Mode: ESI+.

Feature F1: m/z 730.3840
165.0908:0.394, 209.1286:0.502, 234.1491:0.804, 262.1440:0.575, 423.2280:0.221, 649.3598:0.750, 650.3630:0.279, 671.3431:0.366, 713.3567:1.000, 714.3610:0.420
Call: Ion C37H56N5O8S+, likely [M+NH4]+ of C37H52N4O8S; structure open. (p = 0.94). Eluted at 199 s.
Annotated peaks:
165.0908 C10H13O2+
209.1286 C11H17N2O2+
234.1491 C14H20NO2+
262.1440 C15H20NO3+
671.3431 C35H51N4O7S+ loss of C2H5NO
713.3567 C37H53N4O8S+ loss of NH3

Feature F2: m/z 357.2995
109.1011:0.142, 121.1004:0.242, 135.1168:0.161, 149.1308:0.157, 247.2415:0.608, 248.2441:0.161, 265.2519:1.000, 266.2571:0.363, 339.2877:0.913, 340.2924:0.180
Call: Tentative: MG 18:1 (C21H40O4, [M+H]+). Compound class: monoacylglycerol. Eluted at 378 s.
Annotated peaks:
109.1011 C8H13+
121.1004 C9H13+
135.1168 C10H15+
247.2415 C18H31+
265.2519 C18H33O+ loss of C3H8O3
339.2877 C21H39O3+ loss of H2O

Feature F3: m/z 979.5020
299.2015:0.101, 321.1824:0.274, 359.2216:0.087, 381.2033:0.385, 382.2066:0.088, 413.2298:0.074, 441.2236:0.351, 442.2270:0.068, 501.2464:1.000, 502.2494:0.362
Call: Composition C52H76NaO16+; not identified further. Class: Prenol lipids. (p = 0.96). Eluted at 423 s.
Annotated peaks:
299.2015 C20H27O2+
321.1824 C20H26NaO2+
359.2216 C22H31O4+

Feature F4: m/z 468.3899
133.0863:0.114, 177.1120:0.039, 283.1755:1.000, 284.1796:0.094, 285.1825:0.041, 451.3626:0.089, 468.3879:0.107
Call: Ion C24H54NO7+, likely [M+NH4]+ of C24H50O7; structure open. Class: Organooxygen compounds. (p = 0.96). Eluted at 385 s.
Candidates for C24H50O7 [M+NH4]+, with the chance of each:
Hexaethylene glycol monododecyl ether, CCCCCCCCCCCCOCCOCCOCCOCCOCCOCCO: 45%
CCCCCCCCCCC(C)OCCOCCOCCOCCOCCOCCO (in silico): 4%
CCCCCCCC(CCCC)OCCOCCOCCOCCOCCOCCO: 3%
none of these: 48%
Annotated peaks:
283.1755 C12H27O7+
451.3626 C24H51O7+ loss of NH3
468.3879 C24H54NO7+ precursor

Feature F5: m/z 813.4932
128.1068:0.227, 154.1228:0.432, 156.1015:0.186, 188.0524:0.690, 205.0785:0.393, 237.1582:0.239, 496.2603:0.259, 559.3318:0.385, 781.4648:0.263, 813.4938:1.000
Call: Ion C43H69N6O7S+, likely [M+H]+ of C43H68N6O7S; structure open. Class: Peptidomimetics. (p = 0.97). Eluted at 233 s.
Candidates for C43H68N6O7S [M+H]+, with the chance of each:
CCC(C)C(C(CC(=O)N1CCCC1C(OC)C(C)C(=O)NC(Cc1ccccc1)c1nccs1)OC)N(C)C(=O)C(NC(=O)C(C(C)C)N(C)C(C)=O)C(C)C: 14%
none of these: 86%
Annotated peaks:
128.1068 C7H14NO+
154.1228 C9H16NO+
156.1015 C8H14NO2+
205.0785 C11H13N2S+
781.4648 C42H65N6O6S+ loss of CH4O
813.4938 C43H69N6O7S+ precursor

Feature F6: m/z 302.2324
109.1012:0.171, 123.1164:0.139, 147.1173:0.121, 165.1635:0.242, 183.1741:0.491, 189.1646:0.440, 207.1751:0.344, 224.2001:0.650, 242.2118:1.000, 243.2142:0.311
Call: Ion C16H32NO4+, likely [M+H]+ of C16H31NO4; structure open. (p = 0.96). Eluted at 205 s.
Annotated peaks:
109.1012 C8H13+
123.1164 C9H15+
147.1173 C11H15+
165.1635 C12H21+
183.1741 C12H23O+
189.1646 C14H21+
207.1751 C14H23O+ loss of C2H9NO3
224.2001 C14H26NO+ loss of C2H6O3
242.2118 C14H28NO2+ loss of C2H4O2

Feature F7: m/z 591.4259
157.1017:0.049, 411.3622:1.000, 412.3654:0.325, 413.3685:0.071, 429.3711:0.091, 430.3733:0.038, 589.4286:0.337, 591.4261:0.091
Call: Ion C35H59O7+, likely [M+H]+ of C35H58O7; structure open. (p = 0.94). Eluted at 465 s.
Candidates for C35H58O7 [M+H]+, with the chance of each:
CCC(CCC(C)C1CCC2C3C(=O)C=C4CC(OC5OC(CO)C(O)C(O)C5O)CCC4(C)C3CCC12C)C(C)C: 47%
none of these: 53%
Annotated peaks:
157.1017 C12H13+
411.3622 C29H47O+
429.3711 C29H49O2+
591.4261 C35H59O7+ precursor

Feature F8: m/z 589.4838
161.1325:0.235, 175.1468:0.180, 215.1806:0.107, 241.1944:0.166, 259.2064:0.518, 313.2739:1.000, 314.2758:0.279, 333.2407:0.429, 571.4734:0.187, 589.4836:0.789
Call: Ion C37H65O5+, likely [M+H]+ of C37H64O5; structure open. Class: Glycerolipids. (p = 0.98). Eluted at 674 s.
Annotated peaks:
161.1325 C12H17+
175.1468 C13H19+
215.1806 C16H23+
241.1944 C18H25+
259.2064 C18H27O+
313.2739 C19H37O3+
333.2407 C21H33O3+
571.4734 C37H63O4+ loss of H2O
589.4836 C37H65O5+ precursor

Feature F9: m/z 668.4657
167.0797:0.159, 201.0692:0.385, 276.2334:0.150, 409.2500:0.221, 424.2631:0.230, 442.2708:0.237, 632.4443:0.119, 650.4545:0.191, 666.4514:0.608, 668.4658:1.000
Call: Ion C37H67NO7P+; neutral C37H66NO7P, RDBE 6; structure open. Eluted at 402 s.
Annotated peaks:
201.0692 C16H9+
276.2334 C18H30NO+
409.2500 C23H38O4P+
424.2631 C23H39NO4P+
442.2708 C23H41NO5P+
632.4443 C37H63NO5P+ loss of 2 H2O
650.4545 C37H65NO6P+ loss of H2O
668.4658 C37H67NO7P+ precursor

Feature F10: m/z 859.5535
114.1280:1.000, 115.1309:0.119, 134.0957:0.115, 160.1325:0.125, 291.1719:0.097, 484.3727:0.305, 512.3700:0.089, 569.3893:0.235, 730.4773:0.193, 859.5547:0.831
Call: Ion C45H75N6O10+, likely [M+H]+ of C45H74N6O10; structure open. Class: Peptidomimetics. (p = 0.93). Eluted at 197 s.
Annotated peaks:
114.1280 C7H16N+
134.0957 C9H12N+
160.1325 C8H18NO2+
291.1719 C16H23N2O3+
859.5547 C45H75N6O10+ precursor

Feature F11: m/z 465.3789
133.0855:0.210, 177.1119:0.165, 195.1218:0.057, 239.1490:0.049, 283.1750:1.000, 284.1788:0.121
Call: Ion C25H53O7+, likely [M+H]+ of C25H52O7; structure open. Class: Organooxygen compounds. (p = 0.98). Eluted at 427 s.
Candidates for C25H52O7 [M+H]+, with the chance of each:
CCCCCCCCCCCCCOCCOCCOCCOCCOCCOCCO: 8%
CCCCCCCCC(CCCC)OCCOCCOCCOCCOCCOCCO: 4%
CCCCCCCC(CCCCC)OCCOCCOCCOCCOCCOCCO: 4%
CCCCCCCCCCCC(C)OCCOCCOCCOCCOCCOCCO (in silico): 3%
none of these: 81%
Annotated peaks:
195.1218 C8H19O5+
239.1490 C10H23O6+
283.1750 C12H27O7+

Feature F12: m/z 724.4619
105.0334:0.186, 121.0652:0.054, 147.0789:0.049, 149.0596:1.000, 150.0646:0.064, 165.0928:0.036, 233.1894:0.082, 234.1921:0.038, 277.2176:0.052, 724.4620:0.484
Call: Ion C39H66NO11+, likely [M+NH4]+ of C39H62O11; structure open. Class: Benzene and substituted derivatives. (p = 0.97). Eluted at 472 s.
Candidates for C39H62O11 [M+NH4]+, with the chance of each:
CCCCCCCCc1ccc(OCCOCCOCCOCCOCCOCCOCCOCCOCCOC(=O)c2ccccc2)cc1: 43%
CC(C)(C)CC(C)(C)c1ccc(OCCOCCOCCOCCOCCOCCOCCOCCOCCOC(=O)c2ccccc2)cc1 (in silico): 8%
none of these: 49%
Annotated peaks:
105.0334 C7H5O+
121.0652 C8H9O+
149.0596 C9H9O2+
233.1894 C16H25O+
277.2176 C18H29O2+
724.4620 C39H66NO11+ precursor

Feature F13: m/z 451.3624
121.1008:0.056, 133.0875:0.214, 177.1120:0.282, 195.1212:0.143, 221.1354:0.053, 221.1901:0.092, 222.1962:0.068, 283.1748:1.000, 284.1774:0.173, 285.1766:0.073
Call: Ion C24H51O7+, likely [M+H]+ of C24H50O7; structure open. Class: Organooxygen compounds. (p = 0.96). Eluted at 385 s.
Candidates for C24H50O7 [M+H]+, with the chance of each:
Hexaethylene glycol monododecyl ether, CCCCCCCCCCCCOCCOCCOCCOCCOCCOCCO: 30%
CCCCCCCCCCC(C)OCCOCCOCCOCCOCCOCCO (in silico): 6%
CC(C)CC(C)CC(CC(C)C)OCCOCCOCCOCCOCCOCCO: 5%
none of these: 59%
Annotated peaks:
121.1008 C9H13+
221.1901 C15H25O+
283.1748 C12H27O7+

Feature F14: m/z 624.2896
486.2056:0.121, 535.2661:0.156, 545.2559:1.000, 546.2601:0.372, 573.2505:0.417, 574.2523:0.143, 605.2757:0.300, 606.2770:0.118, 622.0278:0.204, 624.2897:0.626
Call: Ion C32H37F3N7O3+; neutral C32H36F3N7O3, RDBE 17; structure open. Eluted at 556 s.
Annotated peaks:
573.2505 C32H33F2N5O3+•
605.2757 C32H34F3N7O2+•
624.2897 C32H37F3N7O3+ precursor

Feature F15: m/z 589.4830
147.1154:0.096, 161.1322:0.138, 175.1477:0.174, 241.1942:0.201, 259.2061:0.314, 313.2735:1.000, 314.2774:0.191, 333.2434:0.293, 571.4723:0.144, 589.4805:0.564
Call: Ion C37H65O5+, likely [M+H]+ of C37H64O5; structure open. Class: Glycerolipids. (p = 0.98). Eluted at 619 s.
Annotated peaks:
161.1322 C12H17+
175.1477 C13H19+
241.1942 C18H25+
259.2061 C18H27O+
313.2735 C19H37O3+
333.2434 C21H33O3+
571.4723 C37H63O4+ loss of H2O
589.4805 C37H65O5+ precursor

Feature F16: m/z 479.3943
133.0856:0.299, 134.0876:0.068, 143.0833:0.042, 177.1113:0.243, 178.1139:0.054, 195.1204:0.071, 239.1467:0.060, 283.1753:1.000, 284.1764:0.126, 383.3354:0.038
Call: Composition C26H55O7+; not identified further. This ion alone may not settle the call. (p = 0.96). Eluted at 466 s.
Annotated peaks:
283.1753 C12H27O7+

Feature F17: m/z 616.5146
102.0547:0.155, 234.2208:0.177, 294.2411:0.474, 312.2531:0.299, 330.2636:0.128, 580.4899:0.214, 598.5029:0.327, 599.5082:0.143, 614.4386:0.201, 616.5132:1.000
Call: Ion C35H70NO7+, likely [M+H]+ of C35H69NO7; structure open. (p = 0.95). Eluted at 621 s.
Annotated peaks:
102.0547 C4H8NO2+
234.2208 C16H28N+
294.2411 C18H32NO2+
312.2531 C18H34NO3+
330.2636 C18H36NO4+
580.4899 C35H66NO5+ loss of 2 H2O
598.5029 C35H68NO6+ loss of H2O
616.5132 C35H70NO7+ precursor

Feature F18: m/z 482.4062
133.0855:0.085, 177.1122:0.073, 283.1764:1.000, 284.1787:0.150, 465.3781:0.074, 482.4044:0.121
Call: Ion C25H56NO7+, likely [M+NH4]+ of C25H52O7; structure open. Class: Organooxygen compounds. (p = 0.97). Eluted at 426 s.
Candidates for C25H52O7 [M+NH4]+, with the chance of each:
CCCCCCCCCCCCCOCCOCCOCCOCCOCCOCCO: 30%
CCCCCCCCCCCC(C)OCCOCCOCCOCCOCCOCCO (in silico): 6%
CCCCCCC(CCCCC)COCCOCCOCCOCCOCCOCCO: 3%
none of these: 61%
Annotated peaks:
283.1764 C12H27O7+
465.3781 C25H53O7+ loss of NH3
482.4044 C25H56NO7+ precursor

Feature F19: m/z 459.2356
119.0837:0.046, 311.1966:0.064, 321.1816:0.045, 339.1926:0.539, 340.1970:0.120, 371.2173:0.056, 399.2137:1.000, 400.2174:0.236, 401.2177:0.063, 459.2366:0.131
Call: Ion C24H36NaO7+, likely [M+Na]+ of C24H36O7; structure open. Class: Prenol lipids. (p = 0.94). Eluted at 354 s.
Annotated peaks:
311.1966 C19H28NaO2+
321.1816 C20H26NaO2+
339.1926 C20H28NaO3+
371.2173 C21H32NaO4+ loss of C3H4O3
399.2137 C22H32NaO5+ loss of C2H4O2
459.2366 C24H36NaO7+ precursor

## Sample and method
Source: Cyanobacteria
Mass spectrometer: maXis
Study: Cyanobacteria Plate 32 33 34
